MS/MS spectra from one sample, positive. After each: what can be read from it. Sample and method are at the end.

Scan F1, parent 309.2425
Very strong: [193.1232 [C12H17O2+ loss of C7H16O]; 95.0857 [C7H11+]; 81.0701 [C6H9+]]
Strong: [109.1015 [C8H13+]; 121.1016 [C9H13+ loss of C10H20O3]; 67.0547 [C5H7+]; 93.0700 [C7H9+]; 135.1174 [C10H15+ loss of C9H18O3]; 107.0858 [C8H11+]; 125.0966 [C8H13O+ loss of C11H20O2]; 69.0703 [C5H9+]; 83.0857 [C6H11+]; 277.2167 [C18H29O2+ loss of CH4O]; 133.1017 [C10H13+ loss of C9H20O3]; 71.0859 [C5H11+]; 147.1173 [C11H15+ loss of C8H18O3]; 79.0545 [C6H7+]; 149.1329 [C11H17+ loss of C8H16O3]; 55.0548 [C4H7+]; 97.1014 [C7H13+]; 293.2113 [C18H29O3+ loss of CH4]]
Medium: [99.0806 [C6H11O+]; 119.0860 [C9H11+ loss of C10H22O3]; 123.1173 [C9H15+ loss of C10H18O3]; 105.0702 [C8H9+]; 161.1328 [C12H17+ loss of C7H16O3]; 111.0808 [C7H11O+ loss of C12H22O2]; 151.1121 [C10H15O+ loss of C9H18O2]]
Annotation?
The ion is C19H33O3+. Confidence 1.00. Retention time: 5.1 min.

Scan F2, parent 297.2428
Very strong: [95.0856 [C7H11+]; 81.0701 [C6H9+]; 279.2322 [C18H31O2+ loss of H2O]; 109.1015 [C8H13+ loss of C10H20O3]]
Strong: [67.0546 [C5H7+]; 297.2427 [precursor]; 121.1015 [C9H13+ loss of C9H20O3]; 69.0702 [C5H9+]; 123.1172 [C9H15+ loss of C9H18O3]; 261.2216 [C18H29O+ loss of 2 H2O]; 135.1173 [C10H15+ loss of C8H18O3]; 93.0700 [C7H9+]]
Medium: [107.0858 [C8H11+ loss of C10H22O3]; 83.0857 [C6H11+]; 97.1013 [C7H13+]; 280.2356; 147.1172 [C11H15+ loss of C7H18O3]; 161.1326 [C12H17+ loss of C6H16O3]; 133.1017 [C10H13+ loss of C8H20O3]; 79.0545 [C6H7+]; 149.1328 [C11H17+ loss of C7H16O3]; 137.1330 [C10H17+ loss of C8H16O3]; 55.0547 [C4H7+]; 243.2110 [C18H27+ loss of 3 H2O]; 119.0859 [C9H11+ loss of C9H22O3]; 97.0650 [C6H9O+]; 145.1016 [C11H13+ loss of C7H20O3]; 105.0701 [C8H9+ loss of C10H24O3]]
What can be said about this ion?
The ion is C18H33O3+. Confidence 1.00. Retention time: 5.1 min.

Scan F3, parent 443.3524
Very strong: [249.1852 [C16H25O2+ loss of C13H22O]; 95.0856 [C7H11+]; 177.1642 [C13H21+]; 121.1016 [C9H13+]; 165.0913 [C10H13O2+]; 109.1015 [C8H13+]; 149.1328 [C11H17+]]
Strong: [425.3418 [C29H45O2+ loss of H2O]; 133.1017 [C10H13+]; 81.0701 [C6H9+]; 189.1644 [C14H21+]; 107.0857 [C8H11+]; 135.1173 [C10H15+]; 119.0859 [C9H11+]; 175.1486 [C13H19+]; 203.1799 [C15H23+]; 147.1172 [C11H15+]; 161.1326 [C12H17+]; 149.0964; 173.1329 [C13H17+]; 159.1170 [C12H15+]; 97.0649; 231.1746; 123.1172 [C9H15+]; 93.0700 [C7H9+]]
Medium: [163.1483 [C12H19+]; 187.1487 [C14H19+]; 443.3522 [precursor]]
What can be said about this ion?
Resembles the [M+H-H2O]+ spectrum of 24(S)-hydroxycholesterol (CC(C)C(O)CCC(C)C1CCC2C3CC=C4CC(O)CCC4(C)C3CCC12C, m/z 385.3465); the precursor differs by +C2H2O2. Ion formula C29H47O3+. Treat the relationship as a lead only. Retention time: 5.2 min.

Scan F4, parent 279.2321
Very strong: [95.0856 [C7H11+ loss of C11H20O2]; 81.0701 [C6H9+ loss of C12H22O2]; 279.2321 [precursor]; 67.0546 [C5H7+]]
Strong: [109.1014 [C8H13+ loss of C10H18O2]; 121.1015 [C9H13+ loss of C9H18O2]; 123.1171 [C9H15+ loss of C9H16O2]; 261.2215 [C18H29O+ loss of H2O]]
Medium: [135.1172 [C10H15+ loss of C8H16O2]; 93.0700 [C7H9+ loss of C11H22O2]; 69.0702 [C5H9+]; 107.0857 [C8H11+ loss of C10H20O2]; 83.0857 [C6H11+ loss of C12H20O2]; 147.1172 [C11H15+ loss of C7H16O2]; 161.1326 [C12H17+ loss of C6H14O2]; 79.0545 [C6H7+]; 133.1016 [C10H13+ loss of C8H18O2]; 137.1330 [C10H17+ loss of C8H14O2]; 97.1013 [C7H13+ loss of C11H18O2]; 243.2110 [C18H27+ loss of 2 H2O]; 149.1328 [C11H17+ loss of C7H14O2]; 119.0859 [C9H11+ loss of C9H20O2]; 131.0860 [C10H11+ loss of C8H20O2]; 55.0547 [C4H7+]; 145.1016 [C11H13+ loss of C7H18O2]; 97.0649 [C6H9O+ loss of C12H22O]; 105.0701 [C8H9+ loss of C10H22O2]; 91.0543 [C7H7+ loss of C11H24O2]]
What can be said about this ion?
The ion is C18H31O2+. Class: Fatty Acyls. Confidence 1.00. Retention time: 5.1 min.

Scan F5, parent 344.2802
Very strong: [95.0856 [C7H11+]; 81.0701 [C6H9+]; 279.2322 [C18H31O2+ loss of CH7NO2]; 109.1015 [C8H13+]]
Strong: [67.0546 [C5H7+]; 99.0806 [C6H11O+]; 121.1016 [C9H13+]; 123.1172 [C9H15+]; 71.0859 [C5H11+]; 261.2216 [C18H29O+ loss of CH9NO3]; 135.1173 [C10H15+]; 107.0857 [C8H11+]; 93.0700 [C7H9+]; 277.2165 [C18H29O2+ loss of CH9NO2]; 97.1013 [C7H13+]; 161.1326 [C12H17+ loss of C7H21NO4]; 125.0965 [C8H13O+]; 83.0857 [C6H11+]]
Medium: [147.1173 [C11H15+ loss of C8H23NO4]; 69.0703 [C5H9+]; 133.1017 [C10H13+]; 173.1177 [C9H17O3+ loss of C10H21NO]; 119.0859 [C9H11+]; 203.1286 [C10H19O4+ loss of C9H19N]; 149.1328 [C11H17+ loss of C8H21NO4]; 151.1121 [C10H15O+ loss of C9H23NO3]; 145.1016 [C11H13+ loss of C8H25NO4]; 297.2426 [C18H33O3+ loss of CH5NO]]
What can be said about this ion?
The ion is C19H38NO4+. Confidence 1.00. Retention time: 5.1 min.

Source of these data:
Species: Mus musculus
Mass spectrometer: Q-Exactive
Sample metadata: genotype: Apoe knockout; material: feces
Dataset: ApoEKO IHC mousegut
